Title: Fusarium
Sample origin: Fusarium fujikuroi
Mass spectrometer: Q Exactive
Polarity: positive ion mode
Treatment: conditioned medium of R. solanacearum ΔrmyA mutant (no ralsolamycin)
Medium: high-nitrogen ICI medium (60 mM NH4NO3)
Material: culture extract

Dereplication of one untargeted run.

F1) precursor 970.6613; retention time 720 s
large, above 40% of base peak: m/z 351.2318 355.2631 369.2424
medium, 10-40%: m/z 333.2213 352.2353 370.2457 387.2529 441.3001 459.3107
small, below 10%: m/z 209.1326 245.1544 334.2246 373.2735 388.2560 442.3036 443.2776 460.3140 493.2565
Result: Composition C56H92NO12+; not identified further. This ion alone may not settle the call.
Assigned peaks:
m/z 209.1326 C16H17+
m/z 333.2213 C24H29O+
m/z 351.2318 C24H31O2+
m/z 355.2631 C24H35O2+
m/z 369.2424 C24H33O3+
m/z 373.2735 C24H37O3+
m/z 387.2529 C24H35O4+
m/z 441.3001 C28H41O4+
m/z 443.2776 C34H35+
m/z 459.3107 C28H43O5+
m/z 493.2565 C37H33O+

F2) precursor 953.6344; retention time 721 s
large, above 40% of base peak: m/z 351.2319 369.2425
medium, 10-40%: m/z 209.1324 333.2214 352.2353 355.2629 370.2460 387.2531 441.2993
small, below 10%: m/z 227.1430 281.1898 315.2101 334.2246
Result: Composition C56H89O12+; not identified further. This ion alone may not settle the call.
Assigned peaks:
m/z 209.1324 C16H17+
m/z 227.1430 C16H19O+
m/z 333.2214 C24H29O+
m/z 351.2319 C24H31O2+
m/z 355.2629 C24H35O2+
m/z 369.2425 C24H33O3+
m/z 387.2531 C24H35O4+
m/z 441.2993 C28H41O4+

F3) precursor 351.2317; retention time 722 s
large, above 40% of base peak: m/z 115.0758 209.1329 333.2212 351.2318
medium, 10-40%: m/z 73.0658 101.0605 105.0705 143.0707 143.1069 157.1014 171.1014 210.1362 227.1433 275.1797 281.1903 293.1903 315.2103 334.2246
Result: Composition C24H31O2+; not identified further. Possibly formed in the source. Co-elutes with F1, which gives this ion as a fragment: possibly formed in the source.
Assigned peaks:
m/z 73.0658 C4H9O+
m/z 101.0605 C5H9O2+
m/z 105.0705 C8H9+
m/z 115.0758 C6H11O2+
m/z 143.1069 C8H15O2+
m/z 157.1014 C12H13+ (loss of C12H18O2)
m/z 209.1329 C16H17+ (loss of C8H14O2)
m/z 227.1433 C16H19O+ (loss of C8H12O)
m/z 275.1797 C21H23+ (loss of C3H8O2)
m/z 281.1903 C20H25O+ (loss of C4H6O)
m/z 293.1903 C21H25O+ (loss of C3H6O)
m/z 315.2103 C24H27+ (loss of 2 H2O)
m/z 333.2212 C24H29O+ (loss of H2O)
m/z 351.2318 C24H31O2+ (precursor)

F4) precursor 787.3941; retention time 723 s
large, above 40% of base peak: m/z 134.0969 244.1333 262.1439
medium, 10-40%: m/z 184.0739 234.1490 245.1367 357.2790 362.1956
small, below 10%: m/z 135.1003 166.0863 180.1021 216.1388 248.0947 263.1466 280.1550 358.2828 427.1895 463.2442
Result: Not annotated.

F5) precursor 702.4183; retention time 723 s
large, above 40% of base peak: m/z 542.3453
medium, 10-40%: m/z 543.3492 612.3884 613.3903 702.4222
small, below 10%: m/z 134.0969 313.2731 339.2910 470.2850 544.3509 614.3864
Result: Unknown.
